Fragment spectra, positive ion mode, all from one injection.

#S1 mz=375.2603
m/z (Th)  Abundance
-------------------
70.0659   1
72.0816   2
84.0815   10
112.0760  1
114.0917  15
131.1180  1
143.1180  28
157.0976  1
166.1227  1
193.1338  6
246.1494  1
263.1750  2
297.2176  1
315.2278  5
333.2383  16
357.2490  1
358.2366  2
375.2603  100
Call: Likely formula C17H34N4O5 ([M+H]+, ion C17H35N4O5+). (p = 0.87). Energy setting: 27.5.
Assigned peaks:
m/z 375.2603 precursor
m/z 333.2383 C16H33N2O5+ loss of CH2N2
m/z 315.2278 C16H31N2O4+ loss of CH4N2O
m/z 297.2176 C16H29N2O3+ loss of CH6N2O2
m/z 263.1750 C15H23N2O2+
m/z 193.1338 C11H17N2O+
m/z 166.1227 C10H16NO+
m/z 157.0976 C7H13N2O2+
m/z 143.1180 C7H15N2O+
m/z 131.1180 C6H15N2O+
m/z 114.0917 C6H12NO+
m/z 84.0815 C5H10N+
m/z 72.0816 C4H10N+

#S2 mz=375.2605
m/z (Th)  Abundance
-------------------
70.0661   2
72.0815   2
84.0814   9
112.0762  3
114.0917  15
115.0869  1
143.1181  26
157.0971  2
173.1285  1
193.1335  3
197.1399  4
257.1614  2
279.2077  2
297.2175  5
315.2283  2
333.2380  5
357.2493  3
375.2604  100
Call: Likely formula C17H34N4O5 ([M+H]+, ion C17H35N4O5+). (p = 0.86). Energy setting: 27.5.
Assigned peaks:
m/z 375.2604 precursor
m/z 357.2493 C17H33N4O4+ loss of H2O
m/z 333.2380 C16H33N2O5+ loss of CH2N2
m/z 315.2283 C16H31N2O4+ loss of CH4N2O
m/z 297.2175 C16H29N2O3+ loss of CH6N2O2
m/z 279.2077 C16H27N2O2+ loss of CH8N2O3
m/z 257.1614 C11H21N4O3+
m/z 197.1399 C9H17N4O+
m/z 193.1335 C11H17N2O+
m/z 157.0971 C7H13N2O2+
m/z 143.1181 C7H15N2O+
m/z 114.0917 C6H12NO+
m/z 112.0762 C6H10NO+
m/z 84.0814 C5H10N+
m/z 72.0815 C4H10N+
m/z 70.0661 C4H8N+

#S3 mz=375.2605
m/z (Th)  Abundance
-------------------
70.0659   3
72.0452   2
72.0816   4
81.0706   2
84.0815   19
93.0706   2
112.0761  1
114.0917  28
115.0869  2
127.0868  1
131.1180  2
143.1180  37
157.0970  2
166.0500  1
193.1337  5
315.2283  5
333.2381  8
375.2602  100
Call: Likely formula C17H34N4O5 ([M+H]+, ion C17H35N4O5+). (p = 0.86). Energy setting: 27.5.
Assigned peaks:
m/z 375.2602 precursor
m/z 333.2381 C16H33N2O5+ loss of CH2N2
m/z 315.2283 C16H31N2O4+ loss of CH4N2O
m/z 193.1337 C11H17N2O+
m/z 157.0970 C7H13N2O2+
m/z 143.1180 C7H15N2O+
m/z 131.1180 C6H15N2O+
m/z 127.0868 C6H11N2O+
m/z 115.0869 C5H11N2O+
m/z 114.0917 C6H12NO+
m/z 93.0706 C7H9+
m/z 84.0815 C5H10N+
m/z 81.0706 C6H9+
m/z 72.0816 C4H10N+
m/z 72.0452 C3H6NO+
m/z 70.0659 C4H8N+

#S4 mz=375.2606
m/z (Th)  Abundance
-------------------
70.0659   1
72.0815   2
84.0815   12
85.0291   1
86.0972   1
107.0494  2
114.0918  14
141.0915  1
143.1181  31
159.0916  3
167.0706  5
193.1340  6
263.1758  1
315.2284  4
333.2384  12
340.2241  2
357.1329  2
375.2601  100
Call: Likely formula C17H34N4O5 ([M+H]+, ion C17H35N4O5+). (p = 0.84). Energy setting: 27.5.
Assigned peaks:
m/z 375.2601 precursor
m/z 340.2241 C17H30N3O4+ loss of H2O + NH3
m/z 333.2384 C16H33N2O5+ loss of CH2N2
m/z 315.2284 C16H31N2O4+ loss of CH4N2O
m/z 193.1340 C11H17N2O+
m/z 167.0706 C9H11O3+
m/z 159.0916 C10H11N2+
m/z 143.1181 C7H15N2O+
m/z 114.0918 C6H12NO+
m/z 107.0494 C7H7O+
m/z 84.0815 C5H10N+
m/z 72.0815 C4H10N+

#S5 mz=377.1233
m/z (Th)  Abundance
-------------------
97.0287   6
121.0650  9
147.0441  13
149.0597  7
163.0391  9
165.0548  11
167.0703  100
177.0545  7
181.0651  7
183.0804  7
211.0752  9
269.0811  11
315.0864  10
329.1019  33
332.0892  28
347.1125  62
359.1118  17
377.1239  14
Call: Likely formula C19H20O8 ([M+H]+, ion C19H21O8+). (p = 0.76). Energy setting: 27.5.
Assigned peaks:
m/z 377.1239 precursor
m/z 347.1125 C18H19O7+ loss of CH2O
m/z 332.0892 C17H16O7+•
m/z 329.1019 C18H17O6+ loss of CH4O2
m/z 315.0864 C17H15O6+ loss of C2H6O2
m/z 269.0811 C16H13O4+
m/z 211.0752 C14H11O2+
m/z 183.0804 C13H11O+
m/z 181.0651 C13H9O+
m/z 177.0545 C10H9O3+
m/z 167.0703 C9H11O3+
m/z 165.0548 C9H9O3+
m/z 163.0391 C9H7O3+
m/z 149.0597 C9H9O2+
m/z 147.0441 C9H7O2+
m/z 121.0650 C8H9O+
m/z 97.0287 C5H5O2+
Chance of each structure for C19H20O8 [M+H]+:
COc1cc(C2Oc3c(OC)cc(C(=O)O)cc3C2CO)cc(OC)c1O (in silico): 0.10
none of these: 0.90

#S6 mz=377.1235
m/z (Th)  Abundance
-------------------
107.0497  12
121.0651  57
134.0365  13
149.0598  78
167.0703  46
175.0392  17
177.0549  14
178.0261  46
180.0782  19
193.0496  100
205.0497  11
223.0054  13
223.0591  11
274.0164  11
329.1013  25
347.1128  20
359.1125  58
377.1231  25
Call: Likely formula C19H20O8 ([M+H]+, ion C19H21O8+). (p = 0.80). Energy setting: 27.5.
Assigned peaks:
m/z 377.1231 precursor
m/z 359.1125 C19H19O7+ loss of H2O
m/z 347.1128 C18H19O7+ loss of CH2O
m/z 205.0497 C11H9O4+
m/z 193.0496 C10H9O4+
m/z 180.0782 C10H12O3+•
m/z 178.0261 C9H6O4+•
m/z 177.0549 C10H9O3+
m/z 175.0392 C10H7O3+
m/z 167.0703 C9H11O3+
m/z 149.0598 C9H9O2+
m/z 134.0365 C8H6O2+•
m/z 121.0651 C8H9O+
m/z 107.0497 C7H7O+

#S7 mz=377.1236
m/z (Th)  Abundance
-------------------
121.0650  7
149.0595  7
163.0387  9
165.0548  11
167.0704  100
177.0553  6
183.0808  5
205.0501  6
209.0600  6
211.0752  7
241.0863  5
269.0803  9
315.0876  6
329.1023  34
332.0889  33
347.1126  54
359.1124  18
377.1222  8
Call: Likely formula C19H20O8 ([M+H]+, ion C19H21O8+). (p = 0.76). Energy setting: 27.5.
Assigned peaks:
m/z 377.1222 precursor
m/z 359.1124 C19H19O7+ loss of H2O
m/z 347.1126 C18H19O7+ loss of CH2O
m/z 332.0889 C17H16O7+•
m/z 329.1023 C18H17O6+ loss of CH4O2
m/z 315.0876 C17H15O6+ loss of C2H6O2
m/z 241.0863 C15H13O3+
m/z 211.0752 C14H11O2+
m/z 209.0600 C14H9O2+
m/z 205.0501 C11H9O4+
m/z 183.0808 C13H11O+
m/z 177.0553 C10H9O3+
m/z 167.0704 C9H11O3+
m/z 165.0548 C9H9O3+
m/z 163.0387 C9H7O3+
m/z 149.0595 C9H9O2+
m/z 121.0650 C8H9O+
Chance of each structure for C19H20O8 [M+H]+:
COc1cc(C2Oc3c(OC)cc(C(=O)O)cc3C2CO)cc(OC)c1O (in silico): 0.10
none of these: 0.90

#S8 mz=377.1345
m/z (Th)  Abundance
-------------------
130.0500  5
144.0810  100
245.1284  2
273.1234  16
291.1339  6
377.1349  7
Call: Likely formula C18H20N2O7 ([M+H]+, ion C18H21N2O7+). (p = 0.73). Energy setting: 27.5.
Assigned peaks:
m/z 377.1349 precursor
m/z 291.1339 C15H19N2O4+ loss of C3H2O3
m/z 273.1234 C15H17N2O3+
m/z 144.0810 C10H10N+
m/z 130.0500 C5H8NO3+
Chance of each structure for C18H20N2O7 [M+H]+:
O=C(O)CC(=O)OC(CCC(=O)NCCc1c[nH]c2ccccc12)C(=O)O (in silico): 0.10
none of these: 0.90

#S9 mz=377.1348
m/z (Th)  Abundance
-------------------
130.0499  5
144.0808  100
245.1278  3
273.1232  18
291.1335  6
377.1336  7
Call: Likely formula C18H20N2O7 ([M+H]+, ion C18H21N2O7+). (p = 0.73). Energy setting: 27.5.
Assigned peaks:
m/z 377.1336 precursor
m/z 291.1335 C15H19N2O4+ loss of C3H2O3
m/z 273.1232 C15H17N2O3+
m/z 144.0808 C10H10N+
m/z 130.0499 C5H8NO3+
Chance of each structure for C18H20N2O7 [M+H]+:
O=C(O)CC(=O)OC(CCC(=O)NCCc1c[nH]c2ccccc12)C(=O)O (in silico): 0.10
none of these: 0.90

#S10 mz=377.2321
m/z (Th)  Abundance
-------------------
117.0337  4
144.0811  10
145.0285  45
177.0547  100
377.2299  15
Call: Likely formula C22H32O5 ([M+H]+, ion C22H33O5+). (p = 0.95). Energy setting: 27.5.
Assigned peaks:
m/z 377.2299 precursor
m/z 177.0547 C10H9O3+
m/z 145.0285 C9H5O2+
m/z 117.0337 C8H5O+
Chance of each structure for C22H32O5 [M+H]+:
CCCCCCCCCCCC(=O)Oc1ccc(C=CC(=O)O)cc1OC (in silico): 0.16
CCCC(CCCO)CCCC(=O)CC(=O)C=Cc1ccc(O)c(OC)c1: 0.08
none of these: 0.76

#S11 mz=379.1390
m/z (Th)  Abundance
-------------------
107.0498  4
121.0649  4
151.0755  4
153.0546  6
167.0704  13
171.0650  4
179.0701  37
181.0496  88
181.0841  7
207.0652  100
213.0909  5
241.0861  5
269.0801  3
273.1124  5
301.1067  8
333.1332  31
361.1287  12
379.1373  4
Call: Likely formula C19H22O8 ([M+H]+, ion C19H23O8+). (p = 0.96). Energy setting: 27.5.
Assigned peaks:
m/z 379.1373 precursor
m/z 361.1287 C19H21O7+ loss of H2O
m/z 333.1332 C18H21O6+ loss of CH2O2
m/z 301.1067 C17H17O5+ loss of C2H6O3
m/z 273.1124 C16H17O4+
m/z 241.0861 C15H13O3+
m/z 213.0909 C14H13O2+
m/z 207.0652 C11H11O4+
m/z 181.0496 C9H9O4+
m/z 179.0701 C10H11O3+
m/z 167.0704 C9H11O3+
m/z 153.0546 C8H9O3+
m/z 121.0649 C8H9O+
Chance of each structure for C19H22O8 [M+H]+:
COc1cc(C(=O)C(CO)c2cc(OC)c(O)c(OC)c2)cc(OC)c1O: 0.19
COc1cc(C(=O)C(CO)Oc2c(OC)cccc2OC)cc(OC)c1O: 0.07
none of these: 0.74

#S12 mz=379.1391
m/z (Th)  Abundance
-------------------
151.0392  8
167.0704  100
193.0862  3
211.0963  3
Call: The ion is C19H23O8+. (p = 0.99). Energy setting: 27.5.
Assigned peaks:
m/z 167.0704 C9H11O3+
m/z 151.0392 C8H7O3+

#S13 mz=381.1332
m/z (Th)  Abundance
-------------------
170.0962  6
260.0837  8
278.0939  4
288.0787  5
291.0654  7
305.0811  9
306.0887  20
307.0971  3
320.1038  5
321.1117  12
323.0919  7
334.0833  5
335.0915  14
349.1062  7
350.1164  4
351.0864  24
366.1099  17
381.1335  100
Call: The ion is C22H21O6+. (p = 0.99). Energy setting: 27.5.
Assigned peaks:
m/z 381.1335 precursor
m/z 366.1099 C21H18O6+•
m/z 351.0864 C20H15O6+ loss of C2H6
m/z 350.1164 C21H18O5+•
m/z 335.0915 C20H15O5+ loss of C2H6O
m/z 334.0833 C20H14O5+•
m/z 323.0919 C19H15O5+ loss of C3H6O
m/z 321.1117 C20H17O4+ loss of C2H4O2
m/z 320.1038 C20H16O4+•
m/z 307.0971 C19H15O4+ loss of C3H6O2
m/z 306.0887 C19H14O4+•
m/z 305.0811 C19H13O4+ loss of C3H8O2
m/z 291.0654 C18H11O4+ loss of C4H10O2
m/z 288.0787 C19H12O3+•
m/z 278.0939 C18H14O3+•
m/z 260.0837 C18H12O2+•

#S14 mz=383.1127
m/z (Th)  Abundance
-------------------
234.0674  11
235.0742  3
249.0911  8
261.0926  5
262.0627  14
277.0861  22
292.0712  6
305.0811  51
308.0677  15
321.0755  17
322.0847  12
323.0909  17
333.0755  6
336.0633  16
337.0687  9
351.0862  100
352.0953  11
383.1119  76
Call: Tentative composition C21H19O7+. (p = 0.88). Energy setting: 27.5.
Assigned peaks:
m/z 383.1119 precursor
m/z 352.0953 C20H16O6+•
m/z 351.0862 C20H15O6+ loss of CH4O
m/z 336.0633 C19H12O6+•
m/z 333.0755 C20H13O5+ loss of CH6O2
m/z 323.0909 C19H15O5+ loss of C2H4O2
m/z 322.0847 C19H14O5+•
m/z 321.0755 C19H13O5+ loss of C2H6O2
m/z 308.0677 C18H12O5+•
m/z 305.0811 C19H13O4+ loss of C2H6O3
m/z 277.0861 C18H13O3+
m/z 262.0627 C17H10O3+•
m/z 249.0911 C17H13O2+
m/z 234.0674 C16H10O2+•

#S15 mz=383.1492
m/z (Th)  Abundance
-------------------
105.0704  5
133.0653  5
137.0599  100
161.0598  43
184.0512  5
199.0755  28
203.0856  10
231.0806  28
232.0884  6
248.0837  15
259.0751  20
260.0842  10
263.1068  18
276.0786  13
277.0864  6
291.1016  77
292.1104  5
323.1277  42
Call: The ion is C22H23O6+. (p = 1.00). Energy setting: 27.5.
Assigned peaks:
m/z 323.1277 C20H19O4+ loss of C2H4O2
m/z 291.1016 C19H15O3+ loss of C3H8O3
m/z 277.0864 C18H13O3+
m/z 276.0786 C18H12O3+•
m/z 263.1068 C18H15O2+
m/z 260.0842 C18H12O2+•
m/z 248.0837 C17H12O2+•
m/z 231.0806 C17H11O+
m/z 203.0856 C16H11+
m/z 199.0755 C13H11O2+
m/z 161.0598 C10H9O2+
m/z 137.0599 C8H9O2+
m/z 133.0653 C9H9O+
m/z 105.0704 C8H9+

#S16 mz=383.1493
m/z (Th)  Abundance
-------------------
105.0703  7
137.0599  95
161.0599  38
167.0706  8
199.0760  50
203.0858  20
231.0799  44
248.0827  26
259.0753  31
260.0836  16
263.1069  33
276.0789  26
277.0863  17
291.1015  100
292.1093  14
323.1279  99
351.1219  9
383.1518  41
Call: The ion is C22H23O6+. (p = 1.00). Energy setting: 27.5.
Assigned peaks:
m/z 383.1518 precursor
m/z 323.1279 C20H19O4+ loss of C2H4O2
m/z 292.1093 C19H16O3+•
m/z 291.1015 C19H15O3+ loss of C3H8O3
m/z 277.0863 C18H13O3+
m/z 276.0789 C18H12O3+•
m/z 263.1069 C18H15O2+
m/z 260.0836 C18H12O2+•
m/z 248.0827 C17H12O2+•
m/z 203.0858 C16H11+
m/z 199.0760 C13H11O2+
m/z 167.0706 C9H11O3+
m/z 161.0599 C10H9O2+
m/z 137.0599 C8H9O2+
m/z 105.0703 C8H9+

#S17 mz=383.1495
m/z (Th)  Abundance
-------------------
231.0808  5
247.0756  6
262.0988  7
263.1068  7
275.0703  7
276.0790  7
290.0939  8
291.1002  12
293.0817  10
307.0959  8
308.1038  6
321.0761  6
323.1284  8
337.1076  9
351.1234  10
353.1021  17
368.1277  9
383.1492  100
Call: The ion is C22H23O6+. (p = 1.00). Energy setting: 27.5.
Assigned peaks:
m/z 383.1492 precursor
m/z 353.1021 C20H17O6+ loss of C2H6
m/z 351.1234 C21H19O5+ loss of CH4O
m/z 337.1076 C20H17O5+ loss of C2H6O
m/z 323.1284 C20H19O4+ loss of C2H4O2
m/z 321.0761 C19H13O5+ loss of C3H10O
m/z 308.1038 C19H16O4+•
m/z 293.0817 C18H13O4+ loss of C4H10O2
m/z 290.0939 C19H14O3+•
m/z 276.0790 C18H12O3+•
m/z 263.1068 C18H15O2+
m/z 262.0988 C18H14O2+•
m/z 247.0756 C17H11O2+
m/z 231.0808 C17H11O+

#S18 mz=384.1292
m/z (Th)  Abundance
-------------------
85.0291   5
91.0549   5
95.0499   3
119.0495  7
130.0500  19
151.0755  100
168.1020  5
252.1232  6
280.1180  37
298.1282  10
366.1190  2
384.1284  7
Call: The ion is C17H22NO9+. (p = 0.98). Energy setting: 27.5.
Assigned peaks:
m/z 384.1284 precursor
m/z 298.1282 C14H20NO6+ loss of C3H2O3
m/z 280.1180 C14H18NO5+
m/z 252.1232 C13H18NO4+
m/z 168.1020 C9H14NO2+
m/z 151.0755 C9H11O2+
m/z 130.0500 C5H8NO3+
m/z 119.0495 C8H7O+
m/z 91.0549 C7H7+
m/z 85.0291 C4H5O2+

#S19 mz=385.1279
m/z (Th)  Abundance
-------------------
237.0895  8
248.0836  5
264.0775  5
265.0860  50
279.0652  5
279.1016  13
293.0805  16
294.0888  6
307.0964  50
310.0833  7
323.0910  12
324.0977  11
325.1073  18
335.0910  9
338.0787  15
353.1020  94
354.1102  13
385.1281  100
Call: The ion is C21H21O7+. (p = 0.99). Energy setting: 27.5.
Assigned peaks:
m/z 385.1281 precursor
m/z 354.1102 C20H18O6+•
m/z 353.1020 C20H17O6+ loss of CH4O
m/z 338.0787 C19H14O6+•
m/z 335.0910 C20H15O5+ loss of CH6O2
m/z 325.1073 C19H17O5+ loss of C2H4O2
m/z 323.0910 C19H15O5+ loss of C2H6O2
m/z 307.0964 C19H15O4+ loss of C2H6O3
m/z 293.0805 C18H13O4+ loss of C3H8O3
m/z 279.1016 C18H15O3+
m/z 279.0652 C17H11O4+
m/z 265.0860 C17H13O3+

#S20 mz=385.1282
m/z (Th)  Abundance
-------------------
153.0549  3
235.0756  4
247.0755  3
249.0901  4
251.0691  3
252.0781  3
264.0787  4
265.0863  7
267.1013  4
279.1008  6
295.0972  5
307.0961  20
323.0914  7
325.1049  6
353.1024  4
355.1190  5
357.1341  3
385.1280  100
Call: The ion is C21H21O7+. (p = 1.00). Energy setting: 27.5.
Assigned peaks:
m/z 385.1280 precursor
m/z 357.1341 C20H21O6+ loss of CO
m/z 355.1190 C20H19O6+ loss of CH2O
m/z 353.1024 C20H17O6+ loss of CH4O
m/z 323.0914 C19H15O5+ loss of C2H6O2
m/z 307.0961 C19H15O4+ loss of C2H6O3
m/z 295.0972 C18H15O4+ loss of C3H6O3
m/z 267.1013 C17H15O3+
m/z 265.0863 C17H13O3+
m/z 264.0787 C17H12O3+•
m/z 252.0781 C16H12O3+•
m/z 247.0755 C17H11O2+
m/z 235.0756 C16H11O2+
m/z 153.0549 C8H9O3+

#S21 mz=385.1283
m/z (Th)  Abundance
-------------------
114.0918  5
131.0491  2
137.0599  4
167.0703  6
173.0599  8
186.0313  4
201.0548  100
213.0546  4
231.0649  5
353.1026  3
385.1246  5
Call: Tentative composition C21H21O7+. (p = 0.80). Energy setting: 27.5.
Assigned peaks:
m/z 385.1246 precursor
m/z 231.0649 C13H11O4+
m/z 213.0546 C13H9O3+
m/z 201.0548 C12H9O3+
m/z 173.0599 C11H9O2+
m/z 167.0703 C9H11O3+

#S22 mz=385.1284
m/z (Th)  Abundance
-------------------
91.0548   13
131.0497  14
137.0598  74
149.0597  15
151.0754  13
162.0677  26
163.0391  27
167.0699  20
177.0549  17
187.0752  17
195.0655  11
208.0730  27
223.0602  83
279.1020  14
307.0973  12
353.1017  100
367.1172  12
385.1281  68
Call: The ion is C21H21O7+. (p = 1.00). Energy setting: 27.5.
Assigned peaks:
m/z 385.1281 precursor
m/z 367.1172 C21H19O6+ loss of H2O
m/z 353.1017 C20H17O6+ loss of CH4O
m/z 307.0973 C19H15O4+ loss of C2H6O3
m/z 279.1020 C18H15O3+
m/z 223.0602 C11H11O5+
m/z 208.0730 C11H12O4+•
m/z 195.0655 C10H11O4+
m/z 187.0752 C12H11O2+
m/z 177.0549 C10H9O3+
m/z 167.0699 C9H11O3+
m/z 163.0391 C9H7O3+
m/z 162.0677 C10H10O2+•
m/z 151.0754 C9H11O2+
m/z 149.0597 C9H9O2+
m/z 137.0598 C8H9O2+
m/z 131.0497 C9H7O+
m/z 91.0548 C7H7+

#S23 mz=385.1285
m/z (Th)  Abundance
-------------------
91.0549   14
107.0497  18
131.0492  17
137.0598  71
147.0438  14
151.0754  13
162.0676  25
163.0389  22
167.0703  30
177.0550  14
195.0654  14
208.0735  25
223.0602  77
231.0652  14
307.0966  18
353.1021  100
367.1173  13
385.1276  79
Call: The ion is C21H21O7+. (p = 1.00). Energy setting: 27.5.
Assigned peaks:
m/z 385.1276 precursor
m/z 367.1173 C21H19O6+ loss of H2O
m/z 353.1021 C20H17O6+ loss of CH4O
m/z 307.0966 C19H15O4+ loss of C2H6O3
m/z 231.0652 C13H11O4+
m/z 223.0602 C11H11O5+
m/z 208.0735 C11H12O4+•
m/z 195.0654 C10H11O4+
m/z 177.0550 C10H9O3+
m/z 167.0703 C9H11O3+
m/z 163.0389 C9H7O3+
m/z 162.0676 C10H10O2+•
m/z 151.0754 C9H11O2+
m/z 147.0438 C9H7O2+
m/z 137.0598 C8H9O2+
m/z 131.0492 C9H7O+
m/z 107.0497 C7H7O+
m/z 91.0549 C7H7+

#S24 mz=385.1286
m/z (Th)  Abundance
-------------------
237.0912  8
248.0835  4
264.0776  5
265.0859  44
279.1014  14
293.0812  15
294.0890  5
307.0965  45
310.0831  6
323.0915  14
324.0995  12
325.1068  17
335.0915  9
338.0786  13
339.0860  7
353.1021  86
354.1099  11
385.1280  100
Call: The ion is C21H21O7+. (p = 0.99). Energy setting: 27.5.
Assigned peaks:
m/z 385.1280 precursor
m/z 354.1099 C20H18O6+•
m/z 353.1021 C20H17O6+ loss of CH4O
m/z 339.0860 C19H15O6+ loss of C2H6O
m/z 338.0786 C19H14O6+•
m/z 335.0915 C20H15O5+ loss of CH6O2
m/z 325.1068 C19H17O5+ loss of C2H4O2
m/z 324.0995 C19H16O5+•
m/z 323.0915 C19H15O5+ loss of C2H6O2
m/z 307.0965 C19H15O4+ loss of C2H6O3
m/z 293.0812 C18H13O4+ loss of C3H8O3
m/z 279.1014 C18H15O3+
m/z 265.0859 C17H13O3+
m/z 237.0912 C16H13O2+

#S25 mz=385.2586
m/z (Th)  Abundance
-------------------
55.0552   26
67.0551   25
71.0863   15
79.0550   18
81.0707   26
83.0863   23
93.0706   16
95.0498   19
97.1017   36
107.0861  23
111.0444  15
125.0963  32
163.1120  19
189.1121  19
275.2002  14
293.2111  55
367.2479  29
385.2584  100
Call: Ion C21H37O6+; neutral C21H36O6, RDBE 4; structure open. Energy setting: 27.5.
Assigned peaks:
m/z 385.2584 precursor
m/z 367.2479 C21H35O5+ loss of H2O
m/z 293.2111 C18H29O3+ loss of C3H8O3
m/z 275.2002 C18H27O2+
m/z 189.1121 C9H17O4+
m/z 163.1120 C11H15O+
m/z 125.0963 C8H13O+
m/z 111.0444 C6H7O2+
m/z 107.0861 C8H11+
m/z 97.1017 C7H13+
m/z 95.0498 C6H7O+
m/z 93.0706 C7H9+
m/z 83.0863 C6H11+
m/z 81.0707 C6H9+
m/z 79.0550 C6H7+
m/z 71.0863 C5H11+
m/z 67.0551 C5H7+
m/z 55.0552 C4H7+

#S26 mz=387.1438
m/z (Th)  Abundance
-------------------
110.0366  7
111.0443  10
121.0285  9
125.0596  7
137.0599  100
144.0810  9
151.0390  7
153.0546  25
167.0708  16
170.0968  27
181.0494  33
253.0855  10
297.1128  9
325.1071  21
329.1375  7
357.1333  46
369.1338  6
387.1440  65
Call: The ion is C21H23O7+. (p = 0.95). Energy setting: 27.5.
Assigned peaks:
m/z 387.1440 precursor
m/z 369.1338 C21H21O6+ loss of H2O
m/z 357.1333 C20H21O6+ loss of CH2O
m/z 325.1071 C19H17O5+ loss of C2H6O2
m/z 297.1128 C18H17O4+ loss of C3H6O3
m/z 253.0855 C16H13O3+
m/z 181.0494 C9H9O4+
m/z 167.0708 C9H11O3+
m/z 153.0546 C8H9O3+
m/z 151.0390 C8H7O3+
m/z 137.0599 C8H9O2+
m/z 125.0596 C7H9O2+
m/z 121.0285 C7H5O2+
m/z 111.0443 C6H7O2+

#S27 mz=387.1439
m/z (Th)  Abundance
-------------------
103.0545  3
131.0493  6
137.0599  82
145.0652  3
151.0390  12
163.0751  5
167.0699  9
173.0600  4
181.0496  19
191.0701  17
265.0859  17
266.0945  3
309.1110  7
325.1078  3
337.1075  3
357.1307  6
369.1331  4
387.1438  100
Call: The ion is C21H23O7+. (p = 1.00). Energy setting: 27.5.
Assigned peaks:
m/z 387.1438 precursor
m/z 369.1331 C21H21O6+ loss of H2O
m/z 265.0859 C17H13O3+
m/z 191.0701 C11H11O3+
m/z 181.0496 C9H9O4+
m/z 173.0600 C11H9O2+
m/z 167.0699 C9H11O3+
m/z 163.0751 C10H11O2+
m/z 151.0390 C8H7O3+
m/z 137.0599 C8H9O2+
m/z 131.0493 C9H7O+

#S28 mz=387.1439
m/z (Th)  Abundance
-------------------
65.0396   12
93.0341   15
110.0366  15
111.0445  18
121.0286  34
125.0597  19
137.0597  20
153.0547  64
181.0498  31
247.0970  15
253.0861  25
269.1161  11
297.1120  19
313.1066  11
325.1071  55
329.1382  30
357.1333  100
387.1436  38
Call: The ion is C21H23O7+. (p = 0.94). Energy setting: 27.5.
Assigned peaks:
m/z 387.1436 precursor
m/z 357.1333 C20H21O6+ loss of CH2O
m/z 329.1382 C19H21O5+ loss of C2H2O2
m/z 325.1071 C19H17O5+ loss of C2H6O2
m/z 313.1066 C18H17O5+ loss of C3H6O2
m/z 297.1120 C18H17O4+ loss of C3H6O3
m/z 253.0861 C16H13O3+
m/z 247.0970 C14H15O4+
m/z 181.0498 C9H9O4+
m/z 153.0547 C8H9O3+
m/z 137.0597 C8H9O2+
m/z 125.0597 C7H9O2+
m/z 121.0286 C7H5O2+
m/z 111.0445 C6H7O2+
m/z 110.0366 C6H6O2+•
m/z 93.0341 C6H5O+
m/z 65.0396 C5H5+

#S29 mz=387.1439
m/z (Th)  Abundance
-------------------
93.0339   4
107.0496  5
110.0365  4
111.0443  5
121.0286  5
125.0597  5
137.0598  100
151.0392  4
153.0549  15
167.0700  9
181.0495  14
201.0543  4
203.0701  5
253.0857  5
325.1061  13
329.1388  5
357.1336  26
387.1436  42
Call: The ion is C21H23O7+. (p = 0.95). Energy setting: 27.5.
Assigned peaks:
m/z 387.1436 precursor
m/z 357.1336 C20H21O6+ loss of CH2O
m/z 329.1388 C19H21O5+ loss of C2H2O2
m/z 253.0857 C16H13O3+
m/z 203.0701 C12H11O3+
m/z 201.0543 C12H9O3+
m/z 181.0495 C9H9O4+
m/z 167.0700 C9H11O3+
m/z 153.0549 C8H9O3+
m/z 151.0392 C8H7O3+
m/z 137.0598 C8H9O2+
m/z 125.0597 C7H9O2+
m/z 121.0286 C7H5O2+
m/z 111.0443 C6H7O2+
m/z 107.0496 C7H7O+

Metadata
Source given for the study: Selaginella moellendorffii
Instrument: Q Exactive
Dataset: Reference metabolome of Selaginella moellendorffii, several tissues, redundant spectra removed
